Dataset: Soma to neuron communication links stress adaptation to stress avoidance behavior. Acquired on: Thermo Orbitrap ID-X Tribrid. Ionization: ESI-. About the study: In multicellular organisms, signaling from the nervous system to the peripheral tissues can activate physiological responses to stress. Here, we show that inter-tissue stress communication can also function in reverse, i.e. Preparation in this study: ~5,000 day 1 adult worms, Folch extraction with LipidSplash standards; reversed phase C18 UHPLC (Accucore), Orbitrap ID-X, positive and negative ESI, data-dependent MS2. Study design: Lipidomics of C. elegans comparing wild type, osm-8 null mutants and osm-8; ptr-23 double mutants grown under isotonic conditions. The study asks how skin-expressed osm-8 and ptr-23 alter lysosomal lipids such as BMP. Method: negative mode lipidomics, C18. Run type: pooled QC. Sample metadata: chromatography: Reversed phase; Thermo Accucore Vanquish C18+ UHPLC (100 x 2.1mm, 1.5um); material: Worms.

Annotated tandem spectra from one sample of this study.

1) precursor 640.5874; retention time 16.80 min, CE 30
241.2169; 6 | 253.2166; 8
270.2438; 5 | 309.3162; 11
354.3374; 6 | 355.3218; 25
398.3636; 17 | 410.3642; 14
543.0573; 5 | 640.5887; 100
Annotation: The ion is C39H78NO5-. Estimated probability 1.00.
Peak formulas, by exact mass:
241.2169 = C15H29O2-
253.2166 = C16H29O2-
270.2438 = C16H32NO2-
309.3162 = C21H41O-
354.3374 = C22H44NO2-
355.3218 = C22H43O3-
398.3636 = C24H48NO3-
410.3642 = C25H48NO3-
640.5887 = C39H78NO5- precursor

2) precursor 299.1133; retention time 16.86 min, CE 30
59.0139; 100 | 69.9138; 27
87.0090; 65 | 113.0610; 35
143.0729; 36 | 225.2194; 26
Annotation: The ion is C14H19O7-. Estimated probability 0.91.
Peak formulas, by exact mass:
59.0139 = C2H3O2-
87.0090 = C3H3O3-
113.0610 = C6H9O2-

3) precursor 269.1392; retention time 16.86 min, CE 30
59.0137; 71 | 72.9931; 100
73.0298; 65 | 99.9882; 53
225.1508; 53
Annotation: The ion is C14H21O5-. Estimated probability 0.98.
Peak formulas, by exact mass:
59.0137 = C2H3O2-
72.9931 = C2HO3-
73.0298 = C3H5O2-

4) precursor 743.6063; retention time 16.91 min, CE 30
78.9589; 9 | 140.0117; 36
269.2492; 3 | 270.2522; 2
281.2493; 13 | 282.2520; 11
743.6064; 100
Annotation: Ion C42H84N2O6P-, likely [M-H]- of C42H85N2O6P; structure open. Class: Organic phosphoric acids and derivatives. Estimated probability 0.96.
Peak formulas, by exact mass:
78.9589 = O3P-
140.0117 = C2H7NO4P-
269.2492 = C17H33O2-
281.2493 = C18H33O2-
743.6064 = C42H84N2O6P- precursor

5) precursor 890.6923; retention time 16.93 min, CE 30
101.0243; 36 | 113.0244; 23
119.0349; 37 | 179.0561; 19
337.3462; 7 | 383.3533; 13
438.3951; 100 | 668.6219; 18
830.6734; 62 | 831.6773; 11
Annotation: Ion C49H96NO12-, likely [M+CH3COO]- of C47H93NO10; structure open. Estimated probability 0.98.
Peak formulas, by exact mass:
101.0243 = C4H5O3-
113.0244 = C5H5O3-
119.0349 = C4H7O4-
179.0561 = C6H11O6-
383.3533 = C24H47O3-
438.3951 = C27H52NO3-
830.6734 = C47H92NO10-

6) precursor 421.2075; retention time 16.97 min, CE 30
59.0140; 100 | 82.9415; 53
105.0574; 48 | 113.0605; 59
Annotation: The ion is C19H33O10-. Estimated probability 0.90.
Peak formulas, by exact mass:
59.0140 = C2H3O2-
113.0605 = C6H9O2-

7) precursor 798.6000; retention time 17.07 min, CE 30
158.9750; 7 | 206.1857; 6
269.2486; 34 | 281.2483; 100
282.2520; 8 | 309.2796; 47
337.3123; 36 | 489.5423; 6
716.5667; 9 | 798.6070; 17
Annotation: Ion C45H85NO8P-, likely [M-H]- of C45H86NO8P; structure open. Class: Glycerophospholipids. Estimated probability 0.95.
Peak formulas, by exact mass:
269.2486 = C17H33O2-
281.2483 = C18H33O2-
309.2796 = C20H37O2-
798.6070 = C45H85NO8P- precursor

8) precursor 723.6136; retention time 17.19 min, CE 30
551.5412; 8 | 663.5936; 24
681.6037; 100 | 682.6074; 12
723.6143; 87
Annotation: The ion is C44H83O7-. Estimated probability 0.99.
Peak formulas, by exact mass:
551.5412 = C36H71O3-
663.5936 = C42H79O5-
681.6037 = C42H81O6-
723.6143 = C44H83O7- precursor

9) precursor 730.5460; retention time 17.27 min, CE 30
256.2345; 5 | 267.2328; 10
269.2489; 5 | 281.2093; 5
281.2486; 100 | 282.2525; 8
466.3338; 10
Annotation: No confident match or formula.

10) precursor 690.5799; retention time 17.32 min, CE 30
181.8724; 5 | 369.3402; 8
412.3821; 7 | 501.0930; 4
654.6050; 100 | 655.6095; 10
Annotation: [M+Cl]- of Cer 40:0;O4, C40H81NO5. Estimated probability 0.92.
Peak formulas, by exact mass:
654.6050 = C40H80NO5-

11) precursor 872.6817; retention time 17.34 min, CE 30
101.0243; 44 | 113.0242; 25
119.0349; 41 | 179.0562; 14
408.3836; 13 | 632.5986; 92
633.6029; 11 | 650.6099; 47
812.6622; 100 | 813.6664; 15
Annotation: Ion C49H94NO11-, likely [M+CH3COO]- of C47H91NO9; structure open. Class: Sphingolipids. Estimated probability 0.99.
Peak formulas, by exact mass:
101.0243 = C4H5O3-
113.0242 = C5H5O3-
119.0349 = C4H7O4-
179.0562 = C6H11O6-
408.3836 = C26H50NO2-
632.5986 = C41H78NO3-
650.6099 = C41H80NO4-
812.6622 = C47H90NO9-

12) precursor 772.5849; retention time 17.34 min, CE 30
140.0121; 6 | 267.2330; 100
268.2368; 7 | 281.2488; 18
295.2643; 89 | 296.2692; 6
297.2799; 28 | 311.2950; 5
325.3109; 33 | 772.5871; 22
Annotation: PE 38:1, C43H84NO8P, [M-H]-; phosphatidylethanolamine by its class-specific fragments.
Peak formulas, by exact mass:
140.0121 = C2H7NO4P-
267.2330 = C17H31O2-
281.2488 = C18H33O2-
295.2643 = C19H35O2-
297.2799 = C19H37O2-
311.2950 = C20H39O2-
325.3109 = C21H41O2-
772.5871 = C43H83NO8P- precursor

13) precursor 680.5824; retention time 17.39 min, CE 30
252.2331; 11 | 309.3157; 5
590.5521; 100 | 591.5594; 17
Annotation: Ion formula probably C41H78NO6-. Another ion of the same compound would help confirm this. Estimated probability 0.62.
Peak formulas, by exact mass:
252.2331 = C16H30NO-
309.3157 = C21H41O-
590.5521 = C38H72NO3-

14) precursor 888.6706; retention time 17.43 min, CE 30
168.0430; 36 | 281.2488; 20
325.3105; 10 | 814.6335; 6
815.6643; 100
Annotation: Level 3: PC 18:1_21:0 | C47H92NO8P | [M+CH3COO]-.
Peak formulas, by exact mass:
168.0430 = C4H11NO4P-
281.2488 = C18H33O2-
325.3105 = C21H41O2-
814.6335 = C46H89NO8P-

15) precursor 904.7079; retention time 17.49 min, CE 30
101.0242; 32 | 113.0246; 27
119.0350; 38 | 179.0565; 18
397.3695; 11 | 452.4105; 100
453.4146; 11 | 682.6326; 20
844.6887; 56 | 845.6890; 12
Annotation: Ion C50H98NO12-, likely [M+CH3COO]- of C48H95NO10; structure open. Estimated probability 0.96.
Peak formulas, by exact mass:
101.0242 = C4H5O3-
113.0246 = C5H5O3-
119.0350 = C4H7O4-
179.0565 = C6H11O6-
397.3695 = C25H49O3-
452.4105 = C28H54NO3-
844.6887 = C48H94NO10-

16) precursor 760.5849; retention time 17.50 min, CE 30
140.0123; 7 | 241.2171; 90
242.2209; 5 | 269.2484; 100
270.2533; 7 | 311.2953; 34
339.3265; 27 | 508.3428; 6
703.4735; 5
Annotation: phosphatidylethanolamine; PE 37:0; C42H84NO8P; [M-H]-. Sum composition; the individual chains are not resolved.
Peak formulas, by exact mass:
140.0123 = C2H7NO4P-
241.2171 = C15H29O2-
269.2484 = C17H33O2-
311.2953 = C20H39O2-
339.3265 = C22H43O2-

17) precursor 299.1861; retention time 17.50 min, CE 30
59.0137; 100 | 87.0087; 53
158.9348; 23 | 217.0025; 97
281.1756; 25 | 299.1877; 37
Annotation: The ion is C16H27O5-. Estimated probability 0.91.
Peak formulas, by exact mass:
59.0137 = C2H3O2-
87.0087 = C3H3O3-
281.1756 = C16H25O4-
299.1877 = C16H27O5- precursor

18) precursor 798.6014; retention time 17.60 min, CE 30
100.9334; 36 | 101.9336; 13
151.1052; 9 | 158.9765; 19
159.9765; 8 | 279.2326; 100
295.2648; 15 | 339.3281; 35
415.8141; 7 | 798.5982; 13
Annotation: No annotation.

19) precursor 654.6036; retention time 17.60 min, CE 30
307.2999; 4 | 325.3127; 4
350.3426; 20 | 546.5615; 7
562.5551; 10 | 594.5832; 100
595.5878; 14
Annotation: The ion is C40H80NO5-. Class: Sphingolipids. Estimated probability 1.00.
Peak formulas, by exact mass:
307.2999 = C21H39O-
350.3426 = C23H44NO-
546.5615 = C37H72NO-
594.5832 = C38H76NO3-

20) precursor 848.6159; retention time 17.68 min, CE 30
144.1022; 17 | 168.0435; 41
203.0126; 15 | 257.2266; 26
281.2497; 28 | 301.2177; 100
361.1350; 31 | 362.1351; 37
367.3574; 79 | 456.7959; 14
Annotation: Ion C49H87NO8P-, likely [M-H]- of C49H88NO8P; structure open. Class: Glycerophospholipids. Estimated probability 0.96.
Peak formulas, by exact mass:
144.1022 = C7H14NO2-
168.0435 = C4H11NO4P-
257.2266 = C19H29-
301.2177 = C20H29O2-
367.3574 = C24H47O2-

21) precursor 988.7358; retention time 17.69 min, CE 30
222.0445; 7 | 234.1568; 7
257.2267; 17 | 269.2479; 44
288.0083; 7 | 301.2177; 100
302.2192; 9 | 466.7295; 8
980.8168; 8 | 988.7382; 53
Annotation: Ion C58H103NO9P-, likely [M-H]- of C58H104NO9P; structure open. Class: Glycerophospholipids. Estimated probability 0.90.
Chance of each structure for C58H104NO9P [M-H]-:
CCC=CCC=CCC=CCC=CCC=CCCCC(=O)OC(COC(=O)CCCCCCCCCCCCCCCC)COP(=O)(O)OCCNC(=O)CCCCCCCCCCCCCCC (0.09)
CCC=CCC=CCC=CCC=CCC=CCCCC(=O)OCC(COP(=O)(O)OCCNC(=O)CCCCCCCCCCCCCCC)OC(=O)CCCCCCCCCCCCCCCC (0.05)
not listed (0.86)
Peak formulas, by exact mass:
257.2267 = C19H29-
269.2479 = C17H33O2-
301.2177 = C20H29O2-
988.7382 = C58H103NO9P- precursor

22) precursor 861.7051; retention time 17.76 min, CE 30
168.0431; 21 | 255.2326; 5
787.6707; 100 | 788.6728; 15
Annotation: [M+CH3COO]- of SM 41:0;O2, C46H95N2O6P. Estimated probability 0.98.
Peak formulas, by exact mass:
168.0431 = C4H11NO4P-
255.2326 = C16H31O2-
787.6707 = C45H92N2O6P-

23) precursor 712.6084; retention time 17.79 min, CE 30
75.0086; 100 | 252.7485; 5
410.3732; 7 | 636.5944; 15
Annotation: The ion is C42H82NO7-. Another ion of the same compound would help confirm this. Estimated probability 0.91.
Peak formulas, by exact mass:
75.0086 = C2H3O3-
636.5944 = C40H78NO4-

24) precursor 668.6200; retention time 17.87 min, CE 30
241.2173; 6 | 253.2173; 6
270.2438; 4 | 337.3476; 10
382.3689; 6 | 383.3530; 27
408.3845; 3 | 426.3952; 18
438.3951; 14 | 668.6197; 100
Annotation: The ion is C41H82NO5-. Class: Sphingolipids. Estimated probability 1.00.
Peak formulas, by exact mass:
241.2173 = C15H29O2-
253.2173 = C16H29O2-
270.2438 = C16H32NO2-
337.3476 = C23H45O-
382.3689 = C24H48NO2-
383.3530 = C24H47O3-
408.3845 = C26H50NO2-
426.3952 = C26H52NO3-
438.3951 = C27H52NO3-
668.6197 = C41H82NO5- precursor

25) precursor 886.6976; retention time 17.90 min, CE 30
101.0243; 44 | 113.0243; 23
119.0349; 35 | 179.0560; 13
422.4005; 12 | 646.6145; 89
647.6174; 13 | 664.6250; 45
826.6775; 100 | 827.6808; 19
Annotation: Ion C50H96NO11-, likely [M+CH3COO]- of C48H93NO9; structure open. Class: Sphingolipids. Estimated probability 0.98.
Peak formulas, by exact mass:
101.0243 = C4H5O3-
113.0243 = C5H5O3-
119.0349 = C4H7O4-
179.0560 = C6H11O6-
422.4005 = C27H52NO2-
646.6145 = C42H80NO3-
664.6250 = C42H82NO4-
826.6775 = C48H92NO9-

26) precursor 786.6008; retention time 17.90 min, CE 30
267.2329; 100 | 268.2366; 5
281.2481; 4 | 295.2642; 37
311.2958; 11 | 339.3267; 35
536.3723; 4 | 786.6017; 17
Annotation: Lipid: PE 17:1_22:0 (C44H86NO8P, [M-H]-). Double-bond positions are not determined.
Peak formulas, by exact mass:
267.2329 = C17H31O2-
281.2481 = C18H33O2-
295.2642 = C19H35O2-
311.2958 = C20H39O2-
339.3267 = C22H43O2-
536.3723 = C27H55NO7P-
786.6017 = C44H85NO8P- precursor

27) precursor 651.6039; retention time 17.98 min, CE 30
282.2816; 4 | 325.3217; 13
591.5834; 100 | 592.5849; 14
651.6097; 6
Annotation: Ion C40H79N2O4-, likely [M+CH3COO]- of C38H76N2O2; structure open. Estimated probability 0.97.
Chance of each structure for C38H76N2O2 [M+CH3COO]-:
CCCCCCCCCCCCCCCCCC(=O)NCCNC(=O)CCCCCCCCCCCCCCCCC (0.31)
not listed (0.69)
Peak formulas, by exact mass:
325.3217 = C20H41N2O-
591.5834 = C38H75N2O2-
651.6097 = C40H79N2O4- precursor

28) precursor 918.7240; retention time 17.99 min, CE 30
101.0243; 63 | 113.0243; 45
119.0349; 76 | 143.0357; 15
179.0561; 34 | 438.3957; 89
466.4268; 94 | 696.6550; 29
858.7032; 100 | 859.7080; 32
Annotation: Ion C51H100NO12-, likely [M+CH3COO]- of C49H97NO10; structure open. Estimated probability 0.94.
Peak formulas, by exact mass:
101.0243 = C4H5O3-
113.0243 = C5H5O3-
119.0349 = C4H7O4-
143.0357 = C6H7O4-
179.0561 = C6H11O6-
438.3957 = C27H52NO3-
466.4268 = C29H56NO3-
858.7032 = C49H96NO10-

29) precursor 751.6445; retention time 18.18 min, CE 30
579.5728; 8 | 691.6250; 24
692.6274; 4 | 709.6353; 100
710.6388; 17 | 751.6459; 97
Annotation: The ion is C46H87O7-. Estimated probability 0.96.
Peak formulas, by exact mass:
579.5728 = C38H75O3-
691.6250 = C44H83O5-
709.6353 = C44H85O6-
751.6459 = C46H87O7- precursor

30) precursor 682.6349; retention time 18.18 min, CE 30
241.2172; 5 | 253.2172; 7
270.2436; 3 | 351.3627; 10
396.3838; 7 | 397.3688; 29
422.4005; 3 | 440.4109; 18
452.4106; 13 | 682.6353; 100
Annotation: The ion is C42H84NO5-. Class: Sphingolipids. Estimated probability 1.00.
Peak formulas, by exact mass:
241.2172 = C15H29O2-
253.2172 = C16H29O2-
270.2436 = C16H32NO2-
351.3627 = C24H47O-
396.3838 = C25H50NO2-
397.3688 = C25H49O3-
422.4005 = C27H52NO2-
440.4109 = C27H54NO3-
452.4106 = C28H54NO3-
682.6353 = C42H84NO5- precursor

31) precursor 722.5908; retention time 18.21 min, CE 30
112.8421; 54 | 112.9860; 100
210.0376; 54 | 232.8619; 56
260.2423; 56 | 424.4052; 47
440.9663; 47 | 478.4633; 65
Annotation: The ion is C41H81NNaO7-. Another ion of the same compound would help confirm this. Estimated probability 0.95.
Peak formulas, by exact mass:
112.9860 = C2H2NaO4-
478.4633 = C31H60NO2-

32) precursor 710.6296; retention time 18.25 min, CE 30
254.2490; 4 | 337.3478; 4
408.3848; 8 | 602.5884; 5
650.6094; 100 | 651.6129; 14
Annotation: The ion is C43H84NO6-. Estimated probability 1.00.
Peak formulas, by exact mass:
254.2490 = C16H32NO-
337.3478 = C23H45O-
408.3848 = C26H50NO2-
602.5884 = C40H76NO2-
650.6094 = C41H80NO4-

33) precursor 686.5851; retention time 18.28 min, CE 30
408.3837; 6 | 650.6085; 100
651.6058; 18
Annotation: The ion is C41H81ClNO4-. Another ion of the same compound would help confirm this. Estimated probability 0.98.
Peak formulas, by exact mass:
408.3837 = C26H50NO2-
650.6085 = C41H80NO4-

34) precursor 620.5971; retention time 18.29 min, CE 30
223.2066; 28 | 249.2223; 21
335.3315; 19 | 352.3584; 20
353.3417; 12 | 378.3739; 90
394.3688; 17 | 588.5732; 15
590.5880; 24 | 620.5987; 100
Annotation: The ion is C40H78NO3-. Class: Sphingolipids. Estimated probability 0.98.
Peak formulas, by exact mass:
223.2066 = C15H27O-
249.2223 = C17H29O-
335.3315 = C23H43O-
352.3584 = C23H46NO-
353.3417 = C23H45O2-
378.3739 = C25H48NO-
394.3688 = C25H48NO2-
588.5732 = C39H74NO2-
590.5880 = C39H76NO2-
620.5987 = C40H78NO3- precursor

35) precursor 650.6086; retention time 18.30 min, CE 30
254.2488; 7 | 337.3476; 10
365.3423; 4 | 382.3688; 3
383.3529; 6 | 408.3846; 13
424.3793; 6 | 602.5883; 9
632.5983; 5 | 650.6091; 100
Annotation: The ion is C41H80NO4-. Estimated probability 1.00.
Peak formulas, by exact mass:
254.2488 = C16H32NO-
337.3476 = C23H45O-
365.3423 = C24H45O2-
382.3688 = C24H48NO2-
383.3529 = C24H47O3-
408.3846 = C26H50NO2-
424.3793 = C26H50NO3-
602.5883 = C40H76NO2-
632.5983 = C41H78NO3-
650.6091 = C41H80NO4- precursor

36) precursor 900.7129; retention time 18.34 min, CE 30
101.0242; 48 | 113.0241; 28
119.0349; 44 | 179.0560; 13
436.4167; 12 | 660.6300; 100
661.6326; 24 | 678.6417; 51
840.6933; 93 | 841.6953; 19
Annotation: Ion C51H98NO11-, likely [M+CH3COO]- of C49H95NO9; structure open. Class: Sphingolipids. Estimated probability 0.99.
Peak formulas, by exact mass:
101.0242 = C4H5O3-
113.0241 = C5H5O3-
119.0349 = C4H7O4-
179.0560 = C6H11O6-
436.4167 = C28H54NO2-
660.6300 = C43H82NO3-
678.6417 = C43H84NO4-
840.6933 = C49H94NO9-

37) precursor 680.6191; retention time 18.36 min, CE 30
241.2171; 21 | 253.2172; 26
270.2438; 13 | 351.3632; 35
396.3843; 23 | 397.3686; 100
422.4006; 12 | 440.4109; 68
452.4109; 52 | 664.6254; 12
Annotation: The ion is C42H82NO5-. Estimated probability 1.00.
Peak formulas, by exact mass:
241.2171 = C15H29O2-
253.2172 = C16H29O2-
270.2438 = C16H32NO2-
351.3632 = C24H47O-
396.3843 = C25H50NO2-
397.3686 = C25H49O3-
422.4006 = C27H52NO2-
440.4109 = C27H54NO3-
452.4109 = C28H54NO3-

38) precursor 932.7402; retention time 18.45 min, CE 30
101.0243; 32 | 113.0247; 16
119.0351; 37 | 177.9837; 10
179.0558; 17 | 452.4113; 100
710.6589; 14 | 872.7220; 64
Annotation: Ion C52H102NO12-, likely [M+CH3COO]- of C50H99NO10; structure open. Estimated probability 0.96.
Peak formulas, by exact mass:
101.0243 = C4H5O3-
113.0247 = C5H5O3-
119.0351 = C4H7O4-
179.0558 = C6H11O6-
452.4113 = C28H54NO3-
872.7220 = C50H98NO10-
